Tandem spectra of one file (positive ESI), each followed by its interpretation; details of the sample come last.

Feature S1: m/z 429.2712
86.0958 ... 19 C5H12N+
87.0992 ... 3
199.1810 ... 13 C11H23N2O+
200.1828 ... 3
203.1024 ... 100 C8H15N2O4+
204.1032 ... 6
217.1174 ... 3
227.1770 ... 8 C17H23+
Annotation: C20H37N4O6+; most likely C20H36N4O6 as [M+H]+. No structure assigned. Eluted at 117 s.

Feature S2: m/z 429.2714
84.0791 ... 2
86.0959 ... 22 C5H12N+
110.0708 ... 3
133.0621 ... 2
199.1801 ... 12 C11H23N2O+
200.1818 ... 2
203.1035 ... 100 C8H15N2O4+
204.1051 ... 8
217.1199 ... 5
219.1412 ... 2
227.1732 ... 6 C12H23N2O2+
228.1832 ... 3
Annotation: C20H37N4O6+; most likely C20H36N4O6 as [M+H]+. No structure assigned. Eluted at 118 s.

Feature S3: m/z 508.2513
83.0599 ... 5 C4H7N2+
86.0969 ... 9 C5H12N+
110.0708 ... 52 C5H8N3+
111.0745 ... 3
120.0815 ... 3
138.0657 ... 2 C6H8N3O+
227.1151 ... 13
314.1705 ... 2
391.2104 ... 6
419.2025 ... 13 C19H27N6O5+ (loss of C3H7NO2)
420.2052 ... 4
437.2165 ... 3
490.2371 ... 3 C22H32N7O6+ (loss of H2O)
508.2518 ... 100 precursor
Annotation: C22H34N7O7+; most likely C22H33N7O7 as [M+H]+. No structure assigned. Eluted at 118 s.
Chance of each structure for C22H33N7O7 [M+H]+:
  CCC(C)C(NC(=O)CNC(=O)C1CCC(=O)N1)C(=O)NC(Cc1cnc[nH]1)C(=O)NC(C)C(=O)O (in silico), p=0.21
  something else, p=0.79

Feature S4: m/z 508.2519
83.0599 ... 2 C4H7N2+
86.0963 ... 8 C5H12N+
110.0709 ... 47 C5H8N3+
111.0751 ... 2
141.1019 ... 2
209.1047 ... 2
227.1139 ... 18 C9H15N4O3+
391.2101 ... 10
392.2091 ... 2
419.2036 ... 13 C19H27N6O5+ (loss of C3H7NO2)
420.2065 ... 3
437.2075 ... 2
490.2425 ... 2 C22H32N7O6+ (loss of H2O)
508.2518 ... 100 precursor
Annotation: C22H34N7O7+; most likely C22H33N7O7 as [M+H]+. No structure assigned. Eluted at 119 s.
Chance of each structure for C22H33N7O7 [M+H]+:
  CCC(C)C(NC(=O)CNC(=O)C1CCC(=O)N1)C(=O)NC(Cc1cnc[nH]1)C(=O)NC(C)C(=O)O (in silico), p=0.21
  something else, p=0.79

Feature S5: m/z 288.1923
84.0439 ... 12 C4H6NO+
86.0966 ... 100 C5H12N+
116.0706 ... 20 C5H10NO2+
118.0849 ... 11 C5H12NO2+
120.0826 ... 20
129.1022 ... 44 C6H13N2O+
130.1027 ... 10
132.1013 ... 7 C6H14NO2+
143.1178 ... 47 C7H15N2O+
157.0987 ... 21
171.1133 ... 21 C8H15N2O2+
175.1079 ... 13 C7H15N2O3+
245.1304 ... 7
288.1922 ... 10 precursor
Annotation: C13H26N3O4+; most likely C13H25N3O4 as [M+H]+. No structure assigned. Eluted at 119 s.
Chance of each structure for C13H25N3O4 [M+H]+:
  Gly-Val-Leu, CC(C)CC(NC(=O)C(NC(=O)CN)C(C)C)C(=O)O, p=0.10
  Gly-Leu-Val, CC(C)CC(NC(=O)CN)C(=O)NC(C(=O)O)C(C)C, p=0.08
  Leu-Gly-Val, CC(C)CC(N)C(=O)NCC(=O)NC(C(=O)O)C(C)C, p=0.07
  Gly-Ile-Val, CCC(C)C(NC(=O)CN)C(=O)NC(C(=O)O)C(C)C, p=0.06
  Gly-Val-Ile, CCC(C)C(NC(=O)C(NC(=O)CN)C(C)C)C(=O)O, p=0.05
  something else, p=0.64

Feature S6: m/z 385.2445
86.0951 ... 15 C5H12N+
98.0602 ... 7 C5H8NO+
156.0769 ... 8 C6H10N3O2+
169.1342 ... 16 C9H17N2O+
183.1484 ... 18 C10H19N2O+
186.1218 ... 6 C8H16N3O2+
189.1243 ... 13 C11H15N3+•
197.1289 ... 35 C10H17N2O2+
198.1299 ... 5
211.1450 ... 12 C11H19N2O2+
286.1760 ... 100 C13H24N3O4+ (loss of C5H9NO)
287.1769 ... 9
310.2131 ... 12
385.2448 ... 46 precursor
Annotation: C18H33N4O5+; most likely C18H32N4O5 as [M+H]+. No structure assigned. Eluted at 120 s.
Chance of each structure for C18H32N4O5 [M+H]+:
  CC(C)CC(NC(=O)C1CCCN1C(=O)C(N)C(C)C)C(=O)NCC(=O)O (in silico), p=0.15
  CCC(C)C(NC(=O)C1CCCN1C(=O)C(N)C(C)C)C(=O)NCC(=O)O (in silico), p=0.04
  something else, p=0.81

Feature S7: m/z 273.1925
84.0801 ... 13 C5H10N+
86.0959 ... 6 C5H12N+
110.0702 ... 5 C5H8N3+
112.0854 ... 7 C5H10N3+
115.0868 ... 6 C5H11N2O+
116.0693 ... 15 C5H10NO2+
129.1021 ... 7 C6H13N2O+
130.0649 ... 4 C9H8N+
130.1028 ... 5
158.0929 ... 22
175.1204 ... 17
214.1436 ... 8 C11H20NO3+ (loss of CH5N3)
256.1666 ... 18 C12H22N3O3+ (loss of NH3)
273.1914 ... 100 precursor
Annotation: C12H25N4O3+; most likely C12H24N4O3 as [M+H]+. No structure assigned. Eluted at 120 s.
Chance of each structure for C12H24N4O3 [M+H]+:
  Arg-C6:0, CCCCCC(=O)NC(CCCNC(=N)N)C(=O)O (in silico), p=0.11
  something else, p=0.89

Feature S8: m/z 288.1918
86.0958 ... 100 C5H12N+
87.0989 ... 4
116.0700 ... 4 C5H10NO2+
118.0858 ... 12 C5H12NO2+
120.0796 ... 5
128.1059 ... 3
129.1016 ... 21 C6H13N2O+
143.1174 ... 9 C7H15N2O+
157.0978 ... 6 C7H13N2O2+
171.1125 ... 14 C8H15N2O2+
175.1076 ... 18 C7H15N2O3+
288.1930 ... 4 precursor
Annotation: C13H26N3O4+; most likely C13H25N3O4 as [M+H]+. No structure assigned. Eluted at 121 s.
Chance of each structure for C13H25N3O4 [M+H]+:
  Gly-Val-Leu, CC(C)CC(NC(=O)C(NC(=O)CN)C(C)C)C(=O)O, p=0.10
  Gly-Leu-Val, CC(C)CC(NC(=O)CN)C(=O)NC(C(=O)O)C(C)C, p=0.08
  Leu-Gly-Val, CC(C)CC(N)C(=O)NCC(=O)NC(C(=O)O)C(C)C, p=0.07
  Gly-Ile-Val, CCC(C)C(NC(=O)CN)C(=O)NC(C(=O)O)C(C)C, p=0.06
  Gly-Val-Ile, CCC(C)C(NC(=O)C(NC(=O)CN)C(C)C)C(=O)O, p=0.05
  something else, p=0.64

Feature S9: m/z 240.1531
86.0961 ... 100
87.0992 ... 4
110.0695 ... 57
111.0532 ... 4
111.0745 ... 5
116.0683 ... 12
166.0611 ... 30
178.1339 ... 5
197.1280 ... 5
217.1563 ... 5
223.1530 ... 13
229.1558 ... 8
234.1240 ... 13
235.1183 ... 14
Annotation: No confident match or formula. Eluted at 123 s.

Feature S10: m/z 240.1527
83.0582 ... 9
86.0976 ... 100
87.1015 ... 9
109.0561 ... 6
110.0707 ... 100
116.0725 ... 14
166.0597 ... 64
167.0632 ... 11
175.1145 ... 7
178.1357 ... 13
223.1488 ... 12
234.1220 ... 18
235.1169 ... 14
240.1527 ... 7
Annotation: Unknown. Eluted at 124 s.

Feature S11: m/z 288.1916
84.0434 ... 23 C4H6NO+
86.0963 ... 100 C5H12N+
106.0488 ... 7 C3H8NO3+
110.0717 ... 12 C5H8N3+
116.0707 ... 11 C5H10NO2+
118.0833 ... 8
120.0805 ... 36
129.1010 ... 8 C6H13N2O+
130.0650 ... 17 C9H8N+
143.1176 ... 9 C7H15N2O+
171.1106 ... 13
175.1077 ... 22 C7H15N2O3+
217.1316 ... 8 C13H17N2O+ (loss of H9NO3)
245.1277 ... 10
Annotation: C13H26N3O4+; most likely C13H25N3O4 as [M+H]+. No structure assigned. Eluted at 127 s.
Chance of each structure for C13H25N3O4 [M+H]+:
  Leu-Gly-Val, CC(C)CC(N)C(=O)NCC(=O)NC(C(=O)O)C(C)C, p=0.27
  Ile-Gly-Val, CCC(C)C(N)C(=O)NCC(=O)NC(C(=O)O)C(C)C, p=0.17
  something else, p=0.56

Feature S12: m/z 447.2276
86.0963 ... 47 C5H12N+
104.0523 ... 44 C4H10NS+
110.0706 ... 4 C5H8N3+
181.0977 ... 10 C9H13N2O2+
183.1487 ... 40 C10H19N2O+
201.1057 ... 26 C9H17N2OS+
211.1438 ... 24 C11H19N2O2+
219.1332 ... 18 C9H19N2O4+
229.1001 ... 42
316.1873 ... 84
317.1910 ... 12
342.1845 ... 59 C16H28N3O3S+
343.1882 ... 11
447.2273 ... 100 precursor
Annotation: C19H35N4O6S+; most likely C19H34N4O6S as [M+H]+. No structure assigned. Eluted at 128 s.
Chance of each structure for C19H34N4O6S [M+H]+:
  CSCCC(N)C(=O)N1CCCC1C(=O)NC(CC(C)C)C(=O)NC(CO)C(=O)O (in silico), p=0.08
  CCC(C)C(NC(=O)C1CCCN1C(=O)C(N)CCSC)C(=O)NC(CO)C(=O)O (in silico), p=0.07
  something else, p=0.85

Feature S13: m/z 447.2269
86.0962 ... 49 C5H12N+
104.0517 ... 27 C4H10NS+
110.0705 ... 32 C5H8N3+
183.1498 ... 35 C10H19N2O+
201.1049 ... 35 C9H17N2OS+
211.1440 ... 22 C11H19N2O2+
229.1007 ... 43
316.1873 ... 74
342.1861 ... 51 C16H28N3O3S+
366.2012 ... 44 C18H28N3O5+ (loss of CH7NOS)
378.2021 ... 27
396.2142 ... 28
419.7191 ... 40
447.2279 ... 100 precursor
Annotation: C19H35N4O6S+; most likely C19H34N4O6S as [M+H]+. No structure assigned. Eluted at 130 s.

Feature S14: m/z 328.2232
86.0956 ... 4
139.1229 ... 2
169.1328 ... 11 C9H17N2O+
195.1130 ... 4 C10H15N2O2+
197.1283 ... 14 C10H17N2O2+
215.1391 ... 2
229.1546 ... 100 C11H21N2O3+ (loss of C5H9NO)
230.1585 ... 9
328.2235 ... 21 precursor
Annotation: C16H30N3O4+; most likely C16H29N3O4 as [M+H]+. No structure assigned. Eluted at 138 s.
Chance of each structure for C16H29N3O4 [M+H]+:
  Diprotin B, CC(C)CC(NC(=O)C1CCCN1C(=O)C(N)C(C)C)C(=O)O, p=0.50
  CCC(C)C(NC(=O)C1CCCN1C(=O)C(N)C(C)C)C(=O)O, p=0.31
  something else, p=0.19

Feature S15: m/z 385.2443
86.0961 ... 7 C5H12N+
127.0858 ... 11 C6H11N2O+
155.0808 ... 14 C7H11N2O2+
169.1334 ... 3
171.1122 ... 3
215.1386 ... 100 C10H19N2O3+
216.1414 ... 9
268.1646 ... 5 C13H22N3O3+
272.1602 ... 35 C12H22N3O4+
273.1617 ... 3
339.2385 ... 3
385.2436 ... 10 precursor
Annotation: C18H33N4O5+; most likely C18H32N4O5 as [M+H]+. No structure assigned. Eluted at 142 s.
Chance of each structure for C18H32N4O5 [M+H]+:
  CCC(C)C(N)C(=O)NCC(=O)N1CCCC1C(=O)NC(C(=O)O)C(C)C (in silico), p=0.11
  CC(C)CC(N)C(=O)NCC(=O)N1CCCC1C(=O)NC(C(=O)O)C(C)C (in silico), p=0.11
  something else, p=0.78

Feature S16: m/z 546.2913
116.0697 ... 19 C5H10NO2+
136.0751 ... 24 C8H10NO+
143.1176 ... 12 C7H15N2O+
171.1122 ... 6 C8H15N2O2+
215.1382 ... 7 C10H19N2O3+
233.1280 ... 51 C13H17N2O2+
234.1312 ... 8
261.1229 ... 83 C14H17N2O3+
262.1243 ... 12
268.1644 ... 17 C13H22N3O3+
279.1328 ... 11 C14H19N2O4+
376.1862 ... 100 C19H26N3O5+
377.1892 ... 21
431.2302 ... 6
Annotation: C27H40N5O7+; most likely C27H39N5O7 as [M+H]+. No structure assigned. Eluted at 145 s.
Chance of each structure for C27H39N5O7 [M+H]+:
  CC(N)C(=O)NC(C(=O)N1CCCC1C(=O)NC(Cc1ccc(O)cc1)C(=O)N1CCCC1C(=O)O)C(C)C, p=0.09
  CCC(C)C(NC(=O)CN)C(=O)N1CCCC1C(=O)NC(Cc1ccc(O)cc1)C(=O)N1CCCC1C(=O)O (in silico), p=0.03
  something else, p=0.88

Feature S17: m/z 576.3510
110.0709 ... 59 C5H8N3+
116.0702 ... 17 C5H10NO2+
178.1338 ... 50 C10H16N3+
183.1491 ... 38 C10H19N2O+
211.1443 ... 47 C11H19N2O2+
223.1556 ... 62 C11H19N4O+
224.1582 ... 7
251.1505 ... 84 C12H19N4O2+
252.1538 ... 11
326.2077 ... 88
327.2108 ... 15
461.2874 ... 28
462.2909 ... 7
576.3508 ... 100 precursor
Annotation: C28H46N7O6+; most likely C28H45N7O6 as [M+H]+. No structure assigned. Class: Polypeptides. Eluted at 149 s.
Chance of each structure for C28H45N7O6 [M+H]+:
  CC(C)CC(NC(=O)C1CCCN1C(=O)C(CC(C)C)NC(=O)C(N)Cc1cnc[nH]1)C(=O)N1CCCC1C(=O)O, p=0.13
  CCC(C)C(NC(=O)C1CCCN1C(=O)C(NC(=O)C(N)Cc1cnc[nH]1)C(C)CC)C(=O)N1CCCC1C(=O)O (in silico), p=0.04
  CCC(C)C(NC(=O)C(N)Cc1cnc[nH]1)C(=O)N1CCCC1C(=O)NC(CC(C)C)C(=O)N1CCCC1C(=O)O (in silico), p=0.03
  something else, p=0.80

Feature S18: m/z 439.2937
86.0967 ... 17 C5H12N+
98.0603 ... 9 C5H8NO+
126.0550 ... 6 C6H8NO2+
183.1494 ... 30 C10H19N2O+
184.1525 ... 4
211.1451 ... 54
212.1475 ... 5
229.1559 ... 50 C14H19N3+•
230.1588 ... 9
326.2086 ... 100
327.2128 ... 14
439.2937 ... 23 precursor
Annotation: C22H39N4O5+; most likely C22H38N4O5 as [M+H]+. No structure assigned. Eluted at 153 s.
Chance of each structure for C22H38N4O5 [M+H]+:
  CC(C)CC(N)C(=O)N1CCCC1C(=O)N1CCCC1C(=O)NC(CC(C)C)C(=O)O, p=0.09
  CCC(C)C(N)C(=O)N1CCCC1C(=O)N1CCCC1C(=O)NC(CC(C)C)C(=O)O (in silico), p=0.07
  CCC(C)C(NC(=O)C1CCCN1C(=O)C1CCCN1C(=O)C(N)CC(C)C)C(=O)O (in silico), p=0.04
  CCC(C)C(N)C(=O)N1CCCC1C(=O)N1CCCC1C(=O)NC(C(=O)O)C(C)CC (in silico), p=0.04
  something else, p=0.76

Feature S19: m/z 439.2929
86.0968 ... 18 C5H12N+
98.0601 ... 8 C5H8NO+
126.0553 ... 7 C6H8NO2+
183.1494 ... 32 C10H19N2O+
184.1503 ... 2
211.1446 ... 57 C11H19N2O2+
212.1482 ... 6
215.1388 ... 4
229.1555 ... 67 C11H21N2O3+
230.1587 ... 8
231.1673 ... 2
326.2089 ... 100
327.2124 ... 14
439.2927 ... 27 precursor
Annotation: C22H39N4O5+; most likely C22H38N4O5 as [M+H]+. No structure assigned. Eluted at 154 s.
Chance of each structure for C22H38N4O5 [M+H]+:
  CC(C)CC(N)C(=O)N1CCCC1C(=O)N1CCCC1C(=O)NC(CC(C)C)C(=O)O, p=0.09
  CCC(C)C(N)C(=O)N1CCCC1C(=O)N1CCCC1C(=O)NC(CC(C)C)C(=O)O (in silico), p=0.07
  CCC(C)C(NC(=O)C1CCCN1C(=O)C1CCCN1C(=O)C(N)CC(C)C)C(=O)O (in silico), p=0.04
  CCC(C)C(N)C(=O)N1CCCC1C(=O)N1CCCC1C(=O)NC(C(=O)O)C(C)CC (in silico), p=0.04
  something else, p=0.76

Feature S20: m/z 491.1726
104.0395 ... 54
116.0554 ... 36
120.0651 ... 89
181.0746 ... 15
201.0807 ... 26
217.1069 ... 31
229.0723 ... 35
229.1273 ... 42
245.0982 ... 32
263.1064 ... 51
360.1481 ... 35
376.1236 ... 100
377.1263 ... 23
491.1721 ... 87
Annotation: Not annotated. Eluted at 157 s.

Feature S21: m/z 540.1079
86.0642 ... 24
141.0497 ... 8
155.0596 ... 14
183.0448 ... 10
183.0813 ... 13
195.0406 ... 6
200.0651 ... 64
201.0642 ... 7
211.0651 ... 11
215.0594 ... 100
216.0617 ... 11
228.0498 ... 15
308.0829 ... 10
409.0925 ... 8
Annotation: Unknown. Eluted at 158 s.

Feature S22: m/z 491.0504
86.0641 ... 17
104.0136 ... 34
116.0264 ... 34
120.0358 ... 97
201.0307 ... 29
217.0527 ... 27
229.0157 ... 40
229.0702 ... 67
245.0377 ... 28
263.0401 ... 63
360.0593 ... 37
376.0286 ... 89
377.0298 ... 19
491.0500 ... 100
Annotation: No confident match or formula. Eluted at 158 s.

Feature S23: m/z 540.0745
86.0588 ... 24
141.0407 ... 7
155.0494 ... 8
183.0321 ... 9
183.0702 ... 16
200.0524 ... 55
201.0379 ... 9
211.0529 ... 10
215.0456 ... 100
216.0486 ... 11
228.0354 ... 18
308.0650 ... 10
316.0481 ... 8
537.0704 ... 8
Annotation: Unknown. Eluted at 159 s.

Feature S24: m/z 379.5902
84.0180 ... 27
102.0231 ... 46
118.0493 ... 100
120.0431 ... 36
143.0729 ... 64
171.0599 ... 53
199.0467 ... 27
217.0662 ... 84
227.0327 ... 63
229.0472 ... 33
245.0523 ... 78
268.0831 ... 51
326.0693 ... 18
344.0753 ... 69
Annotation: No confident match or formula. Eluted at 159 s.

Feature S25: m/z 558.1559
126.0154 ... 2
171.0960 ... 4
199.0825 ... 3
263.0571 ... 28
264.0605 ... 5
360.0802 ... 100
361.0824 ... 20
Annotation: Not annotated. Eluted at 159 s.

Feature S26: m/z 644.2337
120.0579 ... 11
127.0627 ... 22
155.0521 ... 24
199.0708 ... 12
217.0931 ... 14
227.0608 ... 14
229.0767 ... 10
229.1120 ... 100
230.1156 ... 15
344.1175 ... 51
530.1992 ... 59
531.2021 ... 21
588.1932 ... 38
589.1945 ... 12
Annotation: Unassigned. Eluted at 160 s.

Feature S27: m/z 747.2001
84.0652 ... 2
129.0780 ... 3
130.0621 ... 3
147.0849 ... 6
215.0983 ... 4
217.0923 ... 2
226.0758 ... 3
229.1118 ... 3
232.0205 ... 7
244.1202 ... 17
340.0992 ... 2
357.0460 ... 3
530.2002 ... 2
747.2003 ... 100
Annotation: No annotation. Eluted at 161 s.

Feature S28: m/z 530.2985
86.0973 ... 2
120.0797 ... 6
127.0866 ... 27 C6H11N2O+
155.0821 ... 21 C7H11N2O2+
215.1403 ... 7
229.1559 ... 100 C14H19N3+•
230.1575 ... 13
245.1287 ... 2
274.1577 ... 4
284.1410 ... 3
302.1495 ... 9 C16H20N3O3+
376.2231 ... 5
399.2010 ... 3
530.2966 ... 16 precursor
Annotation: C27H40N5O6+; most likely C27H39N5O6 as [M+H]+. No structure assigned. Eluted at 163 s.
Chance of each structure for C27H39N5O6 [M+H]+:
  CCC(C)C(NC(=O)C1CCCN1C(=O)C(Cc1ccccc1)NC(=O)C1CCCN1C(=O)CN)C(=O)O, p=0.49
  CC(C)CC(NC(=O)C1CCCN1C(=O)C(Cc1ccccc1)NC(=O)C1CCCN1C(=O)CN)C(=O)O, p=0.21
  something else, p=0.30

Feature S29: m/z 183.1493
85.0646 ... 32 C5H9O+ (loss of C5H10N2)
86.0743 ... 8
100.9433 ... 5
130.9646 ... 8
141.9553 ... 5
143.0918 ... 5
154.0995 ... 6
155.1167 ... 5 C8H15N2O+ (loss of C2H4)
156.1373 ... 100 C9H18NO+ (loss of HCN)
157.1410 ... 5
161.9856 ... 4
167.0789 ... 5
183.1475 ... 47 precursor
Annotation: C10H19N2O+; most likely C10H18N2O as [M+H]+. No structure assigned. Eluted at 168 s.
Chance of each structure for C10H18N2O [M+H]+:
  2-methyl-2-(oxolan-2-ylmethylamino)butanenitrile, CCC(C)(C#N)NCC1CCCO1, p=0.04
  2-(oxolan-2-ylmethylamino)pentanenitrile, CCCC(C#N)NCC1CCCO1, p=0.03
  CN(CC1CCCO1)C(C)(C)C#N, p=0.03
  something else, p=0.90

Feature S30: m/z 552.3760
86.0962 ... 24 C5H12N+
180.1026 ... 5 C10H14NO2+
183.1487 ... 25 C10H19N2O+
211.1442 ... 34 C11H19N2O2+
215.1392 ... 11 C10H19N2O3+
229.1548 ... 100 C11H21N2O3+
230.1597 ... 10
245.1152 ... 6
324.2276 ... 19 C17H30N3O3+
325.2310 ... 6
326.2076 ... 19 C16H28N3O4+
342.2412 ... 14 C22H32NO2+
439.2930 ... 7
552.3759 ... 77 precursor
Annotation: C28H50N5O6+; most likely C28H49N5O6 as [M+H]+. No structure assigned. Eluted at 169 s.
Chance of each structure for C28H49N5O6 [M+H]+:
  CC(C)CC(N)C(=O)N1CCCC1C(=O)NC(CC(C)C)C(=O)N1CCCC1C(=O)NC(CC(C)C)C(=O)O, p=0.33
  CCC(C)C(N)C(=O)N1CCCC1C(=O)NC(C(=O)N1CCCC1C(=O)NC(C(=O)O)C(C)CC)C(C)CC (in silico), p=0.10
  something else, p=0.57

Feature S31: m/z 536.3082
86.0954 ... 2
183.1126 ... 3
195.1118 ... 4
215.1385 ... 3
229.1550 ... 23 C11H21N2O3+
230.1573 ... 3
308.1599 ... 4 C15H22N3O4+
326.2079 ... 100
327.2113 ... 16
Annotation: C26H42N5O7+; most likely C26H41N5O7 as [M+H]+. No structure assigned. Class: Polypeptides. Eluted at 170 s.
Chance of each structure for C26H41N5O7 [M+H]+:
  CCC(C)C(NC(=O)C1CCCN1C(=O)C1CCCN1C(=O)C(NC(=O)C1CCC(=O)N1)C(C)C)C(=O)O (in silico), p=0.10
  CC(C)CC(NC(=O)C1CCCN1C(=O)C1CCCN1C(=O)C(NC(=O)C1CCC(=O)N1)C(C)C)C(=O)O (in silico), p=0.06
  something else, p=0.84

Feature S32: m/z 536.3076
86.0963 ... 7 C5H12N+
120.0789 ... 8
183.1176 ... 4
183.1503 ... 5
195.1111 ... 8
201.1248 ... 4
215.1395 ... 10 C10H19N2O3+
229.1551 ... 49 C11H21N2O3+
244.1247 ... 5 C5H18N5O6+
308.1642 ... 5
326.2073 ... 100 C16H28N3O4+
327.2132 ... 17
328.2148 ... 6
489.2676 ... 4 C25H37N4O6+ (loss of CH5NO)
Annotation: Composition C26H42N5O7+; not identified further. Eluted at 172 s.

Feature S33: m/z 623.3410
212.1033 ... 24 C9H14N3O3+
229.1545 ... 100 C11H21N2O3+
230.1577 ... 11
281.1500 ... 20
282.1517 ... 4
309.1440 ... 9
395.1927 ... 18 C18H27N4O6+
396.1934 ... 3
440.2498 ... 16
447.2256 ... 4
492.2412 ... 3
606.3131 ... 25 C29H44N5O9+ (loss of NH3)
607.3172 ... 8
623.3390 ... 4 precursor
Annotation: C29H47N6O9+; most likely C29H46N6O9 as [M+H]+. No structure assigned. Eluted at 173 s.

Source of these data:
Source given for the study: Homo sapiens
Mass spectrometer: maXis
Study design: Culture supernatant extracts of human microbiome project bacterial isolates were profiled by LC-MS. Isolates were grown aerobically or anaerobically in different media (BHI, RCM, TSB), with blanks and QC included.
Setting: aerobic
Method: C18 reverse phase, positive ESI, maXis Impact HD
Strain: Staphylococcus caprae C87
Material: culture supernatant
Medium: tryptic soy broth
Extract: SPE, 100% methanol elution
Data set: HMP cultures full set
Keywords: bacteria, cultures, gut
